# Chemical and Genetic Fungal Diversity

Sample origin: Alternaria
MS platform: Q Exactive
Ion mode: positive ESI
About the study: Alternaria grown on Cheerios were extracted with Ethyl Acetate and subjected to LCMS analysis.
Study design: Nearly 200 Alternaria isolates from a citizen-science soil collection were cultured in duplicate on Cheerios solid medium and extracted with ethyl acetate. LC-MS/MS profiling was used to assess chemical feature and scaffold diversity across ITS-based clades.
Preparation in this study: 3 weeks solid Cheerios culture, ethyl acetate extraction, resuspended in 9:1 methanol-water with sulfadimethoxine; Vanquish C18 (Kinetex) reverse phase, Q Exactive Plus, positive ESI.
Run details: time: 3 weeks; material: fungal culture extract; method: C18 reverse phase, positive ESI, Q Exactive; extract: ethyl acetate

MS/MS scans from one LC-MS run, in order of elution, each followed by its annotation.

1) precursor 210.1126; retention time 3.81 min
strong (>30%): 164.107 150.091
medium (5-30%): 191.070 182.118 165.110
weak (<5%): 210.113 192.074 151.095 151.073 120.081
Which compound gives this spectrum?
The ion is C11H16NO3+.
Annotated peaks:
210.113: precursor
182.118: C10H16NO2+ loss of CO
164.107: C10H14NO+ loss of CH2O2
150.091: C9H12NO+ loss of C2H4O2

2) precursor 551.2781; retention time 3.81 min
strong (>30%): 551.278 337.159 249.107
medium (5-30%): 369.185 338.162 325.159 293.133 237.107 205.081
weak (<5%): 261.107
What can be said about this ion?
Unassigned.

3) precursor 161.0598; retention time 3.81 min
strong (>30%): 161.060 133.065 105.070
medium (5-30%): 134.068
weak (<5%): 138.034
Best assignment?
The ion is C10H9O2+.
Annotated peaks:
161.060: precursor
133.065: C9H9O+ loss of CO
105.070: C8H9+ loss of C2O2

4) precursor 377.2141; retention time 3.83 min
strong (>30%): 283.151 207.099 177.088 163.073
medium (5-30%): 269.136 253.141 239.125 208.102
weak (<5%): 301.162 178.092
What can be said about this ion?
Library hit: COCN(COC)c1nc(N(CO)COC)nc(N(COC)COC)n1; C14H28N6O6; [M+H]+.
Annotated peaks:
301.162: C11H21N6O4+ loss of C3H8O2
283.151: C11H19N6O3+ loss of C3H10O3
207.099: C8H11N6O+ loss of C6H18O5
177.088: C7H9N6+
163.073: C6H7N6+

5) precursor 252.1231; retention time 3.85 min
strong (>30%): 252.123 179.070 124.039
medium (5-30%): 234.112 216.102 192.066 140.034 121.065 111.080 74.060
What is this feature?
Ion C13H18NO4+, likely [M+H]+ of C13H17NO4; structure open.
Annotated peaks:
252.123: precursor
234.112: C13H16NO3+ loss of H2O
216.102: C13H14NO2+ loss of 2 H2O
192.066: C10H10NO3+ loss of C3H8O
179.070: C10H11O3+ loss of C3H7NO
140.034: C6H6NO3+ loss of C7H12O
124.039: C6H6NO2+ loss of C7H12O2
121.065: C8H9O+ loss of C5H9NO3
111.080: C7H11O+ loss of C6H7NO3
74.060: C3H8NO+ loss of C10H10O3

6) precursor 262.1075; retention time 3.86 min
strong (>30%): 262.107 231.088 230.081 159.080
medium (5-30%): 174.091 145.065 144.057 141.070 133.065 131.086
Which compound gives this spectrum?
Ion C14H16NO4+, likely [M+H]+ of C14H15NO4; structure open.
Annotated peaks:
262.107: precursor
231.088: C13H13NO3+•
230.081: C13H12NO3+ loss of CH4O
174.091: C11H12NO+ loss of C3H4O3
159.080: C11H11O+ loss of C3H5NO3
145.065: C10H9O+ loss of C4H7NO3
144.057: C10H8O+•
141.070: C11H9+ loss of C3H7NO4
133.065: C9H9O+ loss of C5H7NO3
131.086: C10H11+ loss of C4H5NO4

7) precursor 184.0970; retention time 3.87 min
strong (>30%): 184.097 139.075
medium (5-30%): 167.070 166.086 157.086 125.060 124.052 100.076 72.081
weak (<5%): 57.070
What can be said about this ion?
The ion is C9H14NO3+.
Annotated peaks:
184.097: precursor
167.070: C9H11O3+ loss of NH3
166.086: C9H12NO2+ loss of H2O
157.086: C8H13O3+ loss of HCN
139.075: C8H11O2+ loss of CH3NO
125.060: C7H9O2+ loss of C2H5NO
124.052: C7H8O2+•
100.076: C5H10NO+ loss of C4H4O2
72.081: C4H10N+ loss of C5H4O3
57.070: C4H9+ loss of C5H5NO3

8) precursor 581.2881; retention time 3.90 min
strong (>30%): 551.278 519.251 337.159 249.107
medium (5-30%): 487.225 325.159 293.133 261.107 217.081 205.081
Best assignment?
Unassigned.

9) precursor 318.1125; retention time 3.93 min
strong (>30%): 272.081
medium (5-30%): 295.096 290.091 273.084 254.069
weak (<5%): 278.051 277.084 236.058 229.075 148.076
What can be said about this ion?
No annotation.

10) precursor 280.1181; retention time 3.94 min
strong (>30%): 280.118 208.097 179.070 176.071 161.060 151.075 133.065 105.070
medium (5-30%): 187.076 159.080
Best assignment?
The ion is C14H18NO5+.
Annotated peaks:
280.118: precursor
208.097: C11H14NO3+ loss of C3H4O2
187.076: C12H11O2+ loss of C2H7NO3
179.070: C10H11O3+ loss of C4H7NO2
176.071: C10H10NO2+ loss of C4H8O3
161.060: C10H9O2+ loss of C4H9NO3
159.080: C11H11O+ loss of C3H7NO4
151.075: C9H11O2+ loss of C5H7NO3
133.065: C9H9O+ loss of C5H9NO4
105.070: C8H9+ loss of C6H9NO5

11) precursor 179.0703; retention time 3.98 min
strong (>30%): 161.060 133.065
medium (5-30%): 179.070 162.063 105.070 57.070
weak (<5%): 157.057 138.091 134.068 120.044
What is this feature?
The ion is C10H11O3+. Class: Cinnamic acids and derivatives.
Annotated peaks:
179.070: precursor
161.060: C10H9O2+ loss of H2O
133.065: C9H9O+ loss of CH2O2
105.070: C8H9+ loss of C2H2O3

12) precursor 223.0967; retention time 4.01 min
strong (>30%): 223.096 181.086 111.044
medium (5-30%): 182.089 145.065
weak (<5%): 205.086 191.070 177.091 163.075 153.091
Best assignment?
The ion is C12H15O4+.
Annotated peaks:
223.096: precursor
181.086: C10H13O3+ loss of C2H2O
153.091: C9H13O2+ loss of C3H2O2
145.065: C10H9O+ loss of C2H6O3
111.044: C6H7O2+ loss of C6H8O2

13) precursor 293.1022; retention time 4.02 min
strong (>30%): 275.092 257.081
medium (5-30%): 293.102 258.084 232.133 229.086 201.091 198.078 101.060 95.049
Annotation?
Level 3: C15H16O6 | [M+H]+ | Altenuene or isomer | COc1cc(O)c2c(c1)C1=CC(O)C(O)CC1(C)OC2=O.
Annotated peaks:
293.102: precursor
275.092: C15H15O5+ loss of H2O
257.081: C15H13O4+ loss of 2 H2O
229.086: C14H13O3+ loss of CH2O2 + H2O

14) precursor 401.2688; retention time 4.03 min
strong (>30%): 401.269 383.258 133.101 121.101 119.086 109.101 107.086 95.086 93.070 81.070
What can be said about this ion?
The ion is C25H37O4+.
Annotated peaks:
401.269: precursor
383.258: C25H35O3+ loss of H2O
133.101: C10H13+
121.101: C9H13+
119.086: C9H11+
109.101: C8H13+
107.086: C8H11+
95.086: C7H11+
93.070: C7H9+
81.070: C6H9+

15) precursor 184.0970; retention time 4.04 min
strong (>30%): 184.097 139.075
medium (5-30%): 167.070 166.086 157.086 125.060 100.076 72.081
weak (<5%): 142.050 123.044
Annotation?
The ion is C9H14NO3+.
Annotated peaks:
184.097: precursor
167.070: C9H11O3+ loss of NH3
166.086: C9H12NO2+ loss of H2O
157.086: C8H13O3+ loss of HCN
142.050: C6H8NO3+ loss of C3H6
139.075: C8H11O2+ loss of CH3NO
125.060: C7H9O2+ loss of C2H5NO
123.044: C7H7O2+ loss of C2H7NO
100.076: C5H10NO+ loss of C4H4O2
72.081: C4H10N+ loss of C5H4O3

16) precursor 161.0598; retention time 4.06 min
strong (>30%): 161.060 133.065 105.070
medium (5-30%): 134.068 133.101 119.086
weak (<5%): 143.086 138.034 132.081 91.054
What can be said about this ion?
The ion is C10H9O2+.
Possible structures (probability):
2-Methoxycinnamic acid, COc1ccccc1C=CC(=O)O as [M+H-H2O]+: 0.08
6-Methylcoumarin, Cc1ccc2oc(=O)ccc2c1 as [M+H]+: 0.03
other: 0.89
Annotated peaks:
161.060: precursor
133.065: C9H9O+ loss of CO
105.070: C8H9+ loss of C2O2
91.054: C7H7+ loss of C3H2O2

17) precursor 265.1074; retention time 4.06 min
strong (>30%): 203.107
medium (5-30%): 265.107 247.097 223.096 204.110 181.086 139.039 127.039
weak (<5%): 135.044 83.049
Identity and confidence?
The ion is C14H17O5+.
Annotated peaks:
265.107: precursor
247.097: C14H15O4+ loss of H2O
223.096: C12H15O4+ loss of C2H2O
203.107: C13H15O2+ loss of CH2O3
181.086: C10H13O3+ loss of C4H4O2
139.039: C7H7O3+ loss of C7H10O2
127.039: C6H7O3+ loss of C8H10O2
83.049: C5H7O+ loss of C9H10O4

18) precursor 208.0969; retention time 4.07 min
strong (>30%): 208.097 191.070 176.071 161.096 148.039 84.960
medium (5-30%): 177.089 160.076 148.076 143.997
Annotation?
The ion is C11H14NO3+.
Annotated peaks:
208.097: precursor
191.070: C11H11O3+ loss of NH3
176.071: C10H10NO2+ loss of CH4O
160.076: C10H10NO+ loss of CH4O2
148.076: C9H10NO+ loss of C2H4O2
148.039: C8H6NO2+ loss of C3H8O

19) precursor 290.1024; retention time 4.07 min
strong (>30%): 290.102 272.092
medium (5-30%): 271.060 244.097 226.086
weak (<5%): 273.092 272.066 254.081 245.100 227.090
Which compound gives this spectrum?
The ion is C15H16NO5+.
Annotated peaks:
290.102: precursor
272.092: C15H14NO4+ loss of H2O
244.097: C14H14NO3+ loss of CH2O2
226.086: C14H12NO2+ loss of CH2O2 + H2O

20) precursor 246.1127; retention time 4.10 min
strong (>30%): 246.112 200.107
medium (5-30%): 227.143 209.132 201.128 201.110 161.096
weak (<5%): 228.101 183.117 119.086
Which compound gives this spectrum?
The ion is C14H16NO3+.
Annotated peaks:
246.112: precursor
228.101: C14H14NO2+ loss of H2O
200.107: C13H14NO+ loss of CH2O2
161.096: C11H13O+ loss of C3H3NO2

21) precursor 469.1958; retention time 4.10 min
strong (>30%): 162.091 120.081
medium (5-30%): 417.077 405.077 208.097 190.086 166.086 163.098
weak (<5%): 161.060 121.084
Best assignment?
No annotation.

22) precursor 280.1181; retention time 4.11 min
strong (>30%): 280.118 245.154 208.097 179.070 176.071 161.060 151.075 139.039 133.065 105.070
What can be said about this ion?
The ion is C14H18NO5+.
Possible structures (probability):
C=C1C(O)C2(C(=O)N1OC)C(=CCC)C=CC(=O)C2O as [M+H]+: 0.32
CCC=C1C=CC(=O)C(O)C12C(=O)N(OC)C1(C)OC21 as [M+H]+: 0.08
CC=CC1C=CC(=O)C(O)C12C(=O)N(OC)C(C)(O)C2O as [M+H-H2O]+: 0.04
other: 0.56
Annotated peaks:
280.118: precursor
208.097: C11H14NO3+ loss of C3H4O2
179.070: C10H11O3+ loss of C4H7NO2
176.071: C10H10NO2+ loss of C4H8O3
161.060: C10H9O2+ loss of C4H9NO3
151.075: C9H11O2+ loss of C5H7NO3
139.039: C7H7O3+ loss of C7H11NO2
133.065: C9H9O+ loss of C5H9NO4
105.070: C8H9+ loss of C6H9NO5

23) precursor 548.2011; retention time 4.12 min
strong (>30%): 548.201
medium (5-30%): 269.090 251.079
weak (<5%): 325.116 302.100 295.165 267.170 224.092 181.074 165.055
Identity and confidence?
Not annotated.

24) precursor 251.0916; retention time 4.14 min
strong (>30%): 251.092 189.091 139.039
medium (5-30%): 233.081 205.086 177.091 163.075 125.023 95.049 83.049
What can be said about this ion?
Ion C13H15O5+, likely [M+H]+ of C13H14O5; structure open.
Annotated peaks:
251.092: precursor
233.081: C13H13O4+ loss of H2O
205.086: C12H13O3+ loss of CH2O2
189.091: C12H13O2+ loss of CH2O3
177.091: C11H13O2+ loss of C2H2O3
163.075: C10H11O2+ loss of C3H4O3
139.039: C7H7O3+ loss of C6H8O2
125.023: C6H5O3+ loss of C7H10O2
95.049: C6H7O+ loss of C7H8O4
83.049: C5H7O+ loss of C8H8O4

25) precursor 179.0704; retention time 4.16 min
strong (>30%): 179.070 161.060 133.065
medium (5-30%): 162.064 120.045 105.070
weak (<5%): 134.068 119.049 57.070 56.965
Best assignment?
The ion is C10H11O3+.
Annotated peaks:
179.070: precursor
161.060: C10H9O2+ loss of H2O
133.065: C9H9O+ loss of CH2O2
105.070: C8H9+ loss of C2H2O3

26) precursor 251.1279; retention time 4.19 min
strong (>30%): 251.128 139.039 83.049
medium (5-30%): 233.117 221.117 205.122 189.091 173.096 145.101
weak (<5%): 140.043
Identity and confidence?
The ion is C14H19O4+. Class: Pyrans.
Annotated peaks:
251.128: precursor
233.117: C14H17O3+ loss of H2O
221.117: C13H17O3+ loss of CH2O
205.122: C13H17O2+ loss of CH2O2
189.091: C12H13O2+ loss of C2H6O2
173.096: C12H13O+ loss of C2H6O3
145.101: C11H13+ loss of C3H6O4
139.039: C7H7O3+ loss of C7H12O
83.049: C5H7O+ loss of C9H12O3

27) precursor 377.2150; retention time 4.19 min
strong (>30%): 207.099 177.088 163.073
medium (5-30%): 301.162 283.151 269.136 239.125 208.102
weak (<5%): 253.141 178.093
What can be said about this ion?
C14H28N6O6, [M+H]+, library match (level 2). SMILES COCN(CO)c1nc(N(COC)COC)nc(N(COC)COC)n1.
Annotated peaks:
301.162: C11H21N6O4+ loss of C3H8O2
283.151: C11H19N6O3+ loss of C3H10O3
207.099: C8H11N6O+ loss of C6H18O5
177.088: C7H9N6+
163.073: C6H7N6+

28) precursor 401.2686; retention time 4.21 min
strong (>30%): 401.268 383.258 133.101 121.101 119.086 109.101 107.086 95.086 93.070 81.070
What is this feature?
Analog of terpestacin (CC1=CCC2(C)C(=O)C(=O)C(=C(C)CO)C2CCC(C)C(O)CCC(C)=CCC1); mass difference -2.0157, -H2. Formula C25H36O4, [M+H]+. Likely change: two fewer hydrogens (one more ring or double bond). Treat the relationship as a lead only.
Annotated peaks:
401.268: precursor
383.258: C25H35O3+ loss of H2O
133.101: C10H13+
121.101: C9H13+
119.086: C9H11+
109.101: C8H13+
107.086: C8H11+
95.086: C7H11+
93.070: C7H9+
81.070: C6H9+

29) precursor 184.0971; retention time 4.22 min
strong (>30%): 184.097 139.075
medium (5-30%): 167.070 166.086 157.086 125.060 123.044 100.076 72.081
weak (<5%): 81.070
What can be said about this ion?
The ion is C9H14NO3+.
Annotated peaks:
184.097: precursor
167.070: C9H11O3+ loss of NH3
166.086: C9H12NO2+ loss of H2O
157.086: C8H13O3+ loss of HCN
139.075: C8H11O2+ loss of CH3NO
125.060: C7H9O2+ loss of C2H5NO
123.044: C7H7O2+ loss of C2H7NO
100.076: C5H10NO+ loss of C4H4O2
81.070: C6H9+ loss of C3H5NO3
72.081: C4H10N+ loss of C5H4O3

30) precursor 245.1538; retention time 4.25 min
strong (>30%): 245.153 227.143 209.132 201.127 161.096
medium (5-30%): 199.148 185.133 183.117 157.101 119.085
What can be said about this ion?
The ion is C16H21O2+.
Annotated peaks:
245.153: precursor
227.143: C16H19O+ loss of H2O
209.132: C16H17+ loss of 2 H2O
201.127: C14H17O+ loss of C2H4O
199.148: C15H19+ loss of CH2O2
185.133: C14H17+ loss of C2H4O2
183.117: C14H15+ loss of C2H6O2
161.096: C11H13O+ loss of C5H8O
157.101: C12H13+ loss of C4H8O2
119.085: C9H11+ loss of C7H10O2

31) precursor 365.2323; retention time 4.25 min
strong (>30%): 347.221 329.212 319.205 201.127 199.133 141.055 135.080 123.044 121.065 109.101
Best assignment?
Ion C21H33O5+, likely [M+H]+ of C21H32O5; structure open. Class: Prenol lipids.
Annotated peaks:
347.221: C21H31O4+ loss of H2O
329.212: C21H29O3+ loss of 2 H2O
201.127: C14H17O+ loss of C7H16O4
199.133: C11H19O3+ loss of C10H14O2
141.055: C7H9O3+
135.080: C9H11O+
123.044: C7H7O2+
121.065: C8H9O+
109.101: C8H13+

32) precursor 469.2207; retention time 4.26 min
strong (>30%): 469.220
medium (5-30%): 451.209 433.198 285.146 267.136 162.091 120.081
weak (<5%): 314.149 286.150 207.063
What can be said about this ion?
No annotation.

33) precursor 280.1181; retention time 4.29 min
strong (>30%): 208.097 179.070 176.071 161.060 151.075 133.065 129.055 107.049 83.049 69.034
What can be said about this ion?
The ion is C14H18NO5+.
Possible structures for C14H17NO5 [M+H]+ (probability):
C=C1C(O)C2(C(=O)N1OC)C(=CCC)C=CC(=O)C2O: 0.26
C=C1C2OC3(O)CC4OC3C2(C(=O)N1OC)C4C=CC: 0.07
CCC=C1C=CC(=O)C(O)C12C(=O)N(OC)C1(C)OC21: 0.05
other: 0.62
Annotated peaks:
208.097: C11H14NO3+ loss of C3H4O2
179.070: C10H11O3+ loss of C4H7NO2
176.071: C10H10NO2+ loss of C4H8O3
161.060: C10H9O2+ loss of C4H9NO3
151.075: C9H11O2+ loss of C5H7NO3
133.065: C9H9O+ loss of C5H9NO4
129.055: C6H9O3+ loss of C8H9NO2
107.049: C7H7O+ loss of C7H11NO4
83.049: C5H7O+ loss of C9H11NO4
69.034: C4H5O+

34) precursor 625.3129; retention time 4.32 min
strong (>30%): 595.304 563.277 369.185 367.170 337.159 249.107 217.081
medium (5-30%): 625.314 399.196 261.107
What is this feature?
Not annotated.

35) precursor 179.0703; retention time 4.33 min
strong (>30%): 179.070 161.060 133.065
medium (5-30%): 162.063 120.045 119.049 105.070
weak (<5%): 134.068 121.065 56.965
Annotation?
The ion is C10H11O3+. May be an in-source fragment. May be an in-source fragment of 33.
Annotated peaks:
179.070: precursor
161.060: C10H9O2+ loss of H2O
133.065: C9H9O+ loss of CH2O2
119.049: C8H7O+ loss of C2H4O2
105.070: C8H9+ loss of C2H2O3

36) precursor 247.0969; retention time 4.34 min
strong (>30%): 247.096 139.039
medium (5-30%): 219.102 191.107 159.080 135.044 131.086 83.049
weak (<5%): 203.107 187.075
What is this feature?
The ion is C14H15O4+.
Annotated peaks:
247.096: precursor
219.102: C13H15O3+ loss of CO
203.107: C13H15O2+ loss of CO2
191.107: C12H15O2+ loss of C2O2
187.075: C12H11O2+ loss of C2H4O2
159.080: C11H11O+ loss of C3H4O3
139.039: C7H7O3+ loss of C7H8O
135.044: C8H7O2+ loss of C6H8O2
131.086: C10H11+ loss of C4H4O4
83.049: C5H7O+ loss of C9H8O3

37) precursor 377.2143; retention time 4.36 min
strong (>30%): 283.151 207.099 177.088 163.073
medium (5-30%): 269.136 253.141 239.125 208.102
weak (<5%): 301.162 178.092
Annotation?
C14H28N6O6, [M+H]+, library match (level 2). SMILES COCN(CO)c1nc(N(COC)COC)nc(N(COC)COC)n1 Stereochemistry is not determined.
Annotated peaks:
301.162: C11H21N6O4+ loss of C3H8O2
283.151: C11H19N6O3+ loss of C3H10O3
207.099: C8H11N6O+ loss of C6H18O5
177.088: C7H9N6+
163.073: C6H7N6+

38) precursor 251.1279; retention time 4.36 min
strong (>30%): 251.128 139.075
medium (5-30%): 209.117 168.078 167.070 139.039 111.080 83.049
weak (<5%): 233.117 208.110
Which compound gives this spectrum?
The ion is C14H19O4+.
Annotated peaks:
251.128: precursor
233.117: C14H17O3+ loss of H2O
209.117: C12H17O3+ loss of C2H2O
208.110: C12H16O3+•
168.078: C9H12O3+•
167.070: C9H11O3+ loss of C5H8O
139.075: C8H11O2+ loss of C6H8O2
139.039: C7H7O3+ loss of C7H12O
111.080: C7H11O+ loss of C7H8O3
83.049: C5H7O+ loss of C9H12O3
